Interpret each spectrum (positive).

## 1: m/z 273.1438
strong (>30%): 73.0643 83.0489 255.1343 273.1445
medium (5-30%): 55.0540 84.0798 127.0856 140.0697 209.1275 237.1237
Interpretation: Likely formula C12H20N2O5 ([M+H]+, ion C12H21N2O5+). tR 390 s.
Annotated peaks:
273.1445 precursor
255.1343 C12H19N2O4+
237.1237 C12H17N2O3+
209.1275 C11H17N2O2+
140.0697 C7H10NO2+
127.0856 C6H11N2O+
84.0798 C5H10N+
83.0489 C5H7O+
73.0643 C4H9O+
55.0540 C4H7+

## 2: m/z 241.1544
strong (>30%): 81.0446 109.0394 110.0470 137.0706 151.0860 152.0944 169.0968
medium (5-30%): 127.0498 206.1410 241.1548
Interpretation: Likely formula C12H20N2O3 ([M+H]+, ion C12H21N2O3+). Likely class: Diazines. tR 389 s.
Annotated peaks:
241.1548 precursor
206.1410 C12H18N2O+•
169.0968 C8H13N2O2+
152.0944 C8H12N2O+•
151.0860 C8H11N2O+
137.0706 C7H9N2O+
127.0498 C5H7N2O2+
110.0470 C5H6N2O+•
109.0394 C5H5N2O+
81.0446 C4H5N2+
Ranked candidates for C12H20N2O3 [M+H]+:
Neohydroxyaspergillic Acid, CC(C)Cc1ncc(C(O)C(C)C)n(O)c1=O (0.19)
CCC(C)(O)c1cnc(CC(C)C)c(=O)n1O (0.16)
none of these (0.65)

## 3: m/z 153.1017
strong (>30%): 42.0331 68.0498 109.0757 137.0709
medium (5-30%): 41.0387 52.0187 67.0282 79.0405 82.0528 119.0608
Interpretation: Likely formula C8H12N2O ([M+H]+, ion C8H13N2O+). Likely class: Diazines. tR 393 s.
Annotated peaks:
137.0709 C7H9N2O+
119.0608 C7H7N2+
109.0757 C6H9N2+
68.0498 C4H6N+
67.0282 C3H3N2+
52.0187 C3H2N+
42.0331 C2H4N+
41.0387 C3H5+
Ranked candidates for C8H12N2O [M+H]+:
6-methyl-3-propan-2-yl-1H-pyrazin-2-one, Cc1cnc(C(C)C)c(=O)[nH]1 (0.07)
2-isopropyl-3-methoxypyrazine, COc1nccnc1C(C)C (0.04)
none of these (0.89)

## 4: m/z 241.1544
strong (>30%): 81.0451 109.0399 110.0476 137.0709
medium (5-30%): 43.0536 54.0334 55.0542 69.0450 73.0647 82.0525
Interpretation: Likely formula C12H20N2O3 ([M+H]+, ion C12H21N2O3+). Likely class: Diazines. tR 393 s.
Annotated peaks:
137.0709 C7H9N2O+
110.0476 C5H6N2O+•
109.0399 C5H5N2O+
81.0451 C4H5N2+
73.0647 C4H9O+
69.0450 C3H5N2+
55.0542 C4H7+
54.0334 C3H4N+
43.0536 C3H7+
Ranked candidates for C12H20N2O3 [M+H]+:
CCC(C)(O)c1cnc(CC(C)C)c(=O)n1O (0.23)
Neohydroxyaspergillic Acid, CC(C)Cc1ncc(C(O)C(C)C)n(O)c1=O (0.19)
none of these (0.58)

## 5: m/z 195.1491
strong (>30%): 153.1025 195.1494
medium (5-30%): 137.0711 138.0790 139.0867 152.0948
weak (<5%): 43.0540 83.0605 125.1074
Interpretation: Ion formula C11H19N2O+; adduct and structure open. tR 392 s.
Annotated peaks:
195.1494 precursor
153.1025 C8H13N2O+
152.0948 C8H12N2O+•
139.0867 C7H11N2O+
138.0790 C7H10N2O+•
137.0711 C7H9N2O+

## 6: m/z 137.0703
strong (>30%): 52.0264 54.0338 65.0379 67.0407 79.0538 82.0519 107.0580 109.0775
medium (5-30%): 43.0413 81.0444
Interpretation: Ion formula C7H9N2O+; adduct and structure open. tR 394 s.
Annotated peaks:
81.0444 C4H5N2+
79.0538 C6H7+
65.0379 C5H5+
54.0338 C3H4N+

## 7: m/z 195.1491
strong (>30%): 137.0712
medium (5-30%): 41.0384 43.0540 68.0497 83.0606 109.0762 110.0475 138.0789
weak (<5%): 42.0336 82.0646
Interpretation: Ion formula C11H19N2O+; adduct and structure open. tR 393 s.
Annotated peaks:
138.0789 C7H10N2O+•
137.0712 C7H9N2O+
109.0762 C6H9N2+
83.0606 C4H7N2+
68.0497 C4H6N+
43.0540 C3H7+
41.0384 C3H5+

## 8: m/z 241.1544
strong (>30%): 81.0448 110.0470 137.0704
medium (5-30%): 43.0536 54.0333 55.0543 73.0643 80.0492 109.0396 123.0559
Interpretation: Likely formula C12H20N2O3 ([M+H]+, ion C12H21N2O3+). tR 392 s.
Annotated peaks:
137.0704 C7H9N2O+
123.0559 C6H7N2O+
110.0470 C5H6N2O+•
109.0396 C5H5N2O+
81.0448 C4H5N2+
80.0492 C5H6N+
73.0643 C4H9O+
55.0543 C4H7+
54.0333 C3H4N+
43.0536 C3H7+
Ranked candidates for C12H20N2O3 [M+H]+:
CCC(C)(O)c1cnc(CC(C)C)c(=O)n1O (0.23)
Neohydroxyaspergillic Acid, CC(C)Cc1ncc(C(O)C(C)C)n(O)c1=O (0.19)
none of these (0.58)

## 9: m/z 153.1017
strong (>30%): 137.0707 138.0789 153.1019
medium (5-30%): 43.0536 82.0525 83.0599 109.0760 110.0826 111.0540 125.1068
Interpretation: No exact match. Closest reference: 2-Ethyl-3-methylpyrazine, 9CI, CCc1nccnc1C ([M+H]+ 123.0917), shifted by +30.0106 (+CH2O). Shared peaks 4, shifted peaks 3. Likely C8H12N2O, observed as [M+H]+. The scaffold is a hypothesis. May be an in-source fragment of scan 5. tR 390 s.
Annotated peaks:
153.1019 precursor
138.0789 C7H10N2O+•
137.0707 C7H9N2O+
109.0760 C6H9N2+

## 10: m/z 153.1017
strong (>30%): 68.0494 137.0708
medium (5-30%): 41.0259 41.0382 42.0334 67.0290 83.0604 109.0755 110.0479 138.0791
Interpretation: Likely formula C8H12N2O ([M+H]+, ion C8H13N2O+). Likely class: Diazines. tR 390 s.
Annotated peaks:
137.0708 C7H9N2O+
110.0479 C5H6N2O+•
109.0755 C6H9N2+
83.0604 C4H7N2+
68.0494 C4H6N+
67.0290 C3H3N2+
42.0334 C2H4N+
41.0382 C3H5+
Ranked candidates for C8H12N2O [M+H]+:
6-methyl-3-propan-2-yl-1H-pyrazin-2-one, Cc1cnc(C(C)C)c(=O)[nH]1 (0.06)
2-isopropyl-3-methoxypyrazine, COc1nccnc1C(C)C (0.04)
none of these (0.90)

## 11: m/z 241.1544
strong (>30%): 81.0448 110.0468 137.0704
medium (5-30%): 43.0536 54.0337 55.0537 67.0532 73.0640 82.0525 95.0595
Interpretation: Likely formula C12H20N2O3 ([M+H]+, ion C12H21N2O3+). Likely class: Diazines. tR 388 s.
Annotated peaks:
137.0704 C7H9N2O+
110.0468 C5H6N2O+•
95.0595 C5H7N2+
81.0448 C4H5N2+
73.0640 C4H9O+
67.0532 C5H7+
55.0537 C4H7+
54.0337 C3H4N+
43.0536 C3H7+
Ranked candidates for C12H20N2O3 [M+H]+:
CCC(C)(O)c1cnc(CC(C)C)c(=O)n1O (0.23)
Neohydroxyaspergillic Acid, CC(C)Cc1ncc(C(O)C(C)C)n(O)c1=O (0.19)
none of these (0.58)

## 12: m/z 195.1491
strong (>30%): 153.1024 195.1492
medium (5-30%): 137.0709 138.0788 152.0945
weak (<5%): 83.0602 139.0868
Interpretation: Ion formula C11H19N2O+; adduct and structure open. tR 391 s.
Annotated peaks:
195.1492 precursor
153.1024 C8H13N2O+
152.0945 C8H12N2O+•
139.0868 C7H11N2O+
138.0788 C7H10N2O+•
137.0709 C7H9N2O+

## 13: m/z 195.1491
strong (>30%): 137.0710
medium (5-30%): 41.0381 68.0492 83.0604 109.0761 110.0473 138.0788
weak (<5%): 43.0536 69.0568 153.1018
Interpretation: Ion formula C11H19N2O+; adduct and structure open. tR 389 s.
Annotated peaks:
138.0788 C7H10N2O+•
137.0710 C7H9N2O+
109.0761 C6H9N2+
83.0604 C4H7N2+
68.0492 C4H6N+
41.0381 C3H5+

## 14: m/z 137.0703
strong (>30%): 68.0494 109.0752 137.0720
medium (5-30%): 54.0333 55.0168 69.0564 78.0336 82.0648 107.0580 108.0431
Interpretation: Ion formula C7H9N2O+; adduct and structure open. tR 394 s.
Annotated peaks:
137.0720 precursor
109.0752 C6H9N2+
82.0648 C5H8N+
78.0336 C5H4N+
68.0494 C4H6N+
55.0168 C3H3O+
54.0333 C3H4N+

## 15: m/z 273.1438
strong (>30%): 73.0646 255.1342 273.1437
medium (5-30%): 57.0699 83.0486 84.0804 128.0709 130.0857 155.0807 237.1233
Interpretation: Likely formula C12H20N2O5 ([M+H]+, ion C12H21N2O5+). tR 394 s.
Annotated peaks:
273.1437 precursor
255.1342 C12H19N2O4+
237.1233 C12H17N2O3+
155.0807 C7H11N2O2+
130.0857 C6H12NO2+
128.0709 C6H10NO2+
84.0804 C5H10N+
83.0486 C5H7O+
73.0646 C4H9O+
57.0699 C4H9+

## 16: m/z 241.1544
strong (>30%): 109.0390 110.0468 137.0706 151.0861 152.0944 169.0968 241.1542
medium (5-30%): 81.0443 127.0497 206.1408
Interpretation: Likely formula C12H20N2O3 ([M+H]+, ion C12H21N2O3+). Likely class: Diazines. tR 392 s.
Annotated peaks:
241.1542 precursor
206.1408 C12H18N2O+•
169.0968 C8H13N2O2+
152.0944 C8H12N2O+•
151.0861 C8H11N2O+
137.0706 C7H9N2O+
127.0497 C5H7N2O2+
110.0468 C5H6N2O+•
109.0390 C5H5N2O+
81.0443 C4H5N2+
Ranked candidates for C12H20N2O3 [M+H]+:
Neohydroxyaspergillic Acid, CC(C)Cc1ncc(C(O)C(C)C)n(O)c1=O (0.19)
CCC(C)(O)c1cnc(CC(C)C)c(=O)n1O (0.16)
none of these (0.65)

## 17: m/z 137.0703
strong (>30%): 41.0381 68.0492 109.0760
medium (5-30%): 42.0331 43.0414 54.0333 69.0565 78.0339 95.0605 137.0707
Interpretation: Ion formula C7H9N2O+; adduct and structure open. tR 390 s.
Annotated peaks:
137.0707 precursor
109.0760 C6H9N2+
95.0605 C5H7N2+
78.0339 C5H4N+
68.0492 C4H6N+
54.0333 C3H4N+
42.0331 C2H4N+
41.0381 C3H5+

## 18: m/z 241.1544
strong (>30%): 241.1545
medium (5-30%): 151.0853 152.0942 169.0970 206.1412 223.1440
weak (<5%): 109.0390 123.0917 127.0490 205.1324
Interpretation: Likely formula C12H20N2O3 ([M+H]+, ion C12H21N2O3+). Likely class: Diazines. tR 389 s.
Annotated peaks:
241.1545 precursor
223.1440 C12H19N2O2+
206.1412 C12H18N2O+•
205.1324 C12H17N2O+
169.0970 C8H13N2O2+
152.0942 C8H12N2O+•
151.0853 C8H11N2O+
127.0490 C5H7N2O2+
123.0917 C7H11N2+
109.0390 C5H5N2O+
Ranked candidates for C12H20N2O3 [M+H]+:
CC(C)Cc1ncc(C(O)C(C)C)[n+]([O-])c1O (0.29)
CCC(C)(O)c1cnc(CC(C)C)c(=O)n1O (0.14)
none of these (0.57)

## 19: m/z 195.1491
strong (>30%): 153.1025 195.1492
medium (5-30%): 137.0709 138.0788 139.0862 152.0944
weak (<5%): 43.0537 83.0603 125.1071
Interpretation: Ion formula C11H19N2O+; adduct and structure open. tR 389 s.
Annotated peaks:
195.1492 precursor
153.1025 C8H13N2O+
152.0944 C8H12N2O+•
139.0862 C7H11N2O+
138.0788 C7H10N2O+•
137.0709 C7H9N2O+

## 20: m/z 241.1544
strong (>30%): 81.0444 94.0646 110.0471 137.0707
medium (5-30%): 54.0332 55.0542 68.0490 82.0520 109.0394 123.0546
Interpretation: Likely formula C12H20N2O3 ([M+H]+, ion C12H21N2O3+). tR 389 s.
Annotated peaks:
137.0707 C7H9N2O+
123.0546 C6H7N2O+
110.0471 C5H6N2O+•
109.0394 C5H5N2O+
94.0646 C6H8N+
81.0444 C4H5N2+
68.0490 C4H6N+
55.0542 C4H7+
54.0332 C3H4N+
Ranked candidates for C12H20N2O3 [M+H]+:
CCC(C)(O)c1cnc(CC(C)C)c(=O)n1O (0.23)
Neohydroxyaspergillic Acid, CC(C)Cc1ncc(C(O)C(C)C)n(O)c1=O (0.19)
none of these (0.58)

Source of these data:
Organism or sample type: Aspergillus section Flavi
Mass spectrometer: Agilent Quadrupole Time-of-Flight LC/MS
Study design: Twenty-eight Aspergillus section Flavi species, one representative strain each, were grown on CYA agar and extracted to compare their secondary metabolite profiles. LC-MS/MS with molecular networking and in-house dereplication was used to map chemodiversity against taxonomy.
Run details: material: agar culture plugs; medium: Czapek yeast agar (CYA); time: 7 days; extract: isopropanol:ethyl acetate (1:3) with 1% formic acid
Project: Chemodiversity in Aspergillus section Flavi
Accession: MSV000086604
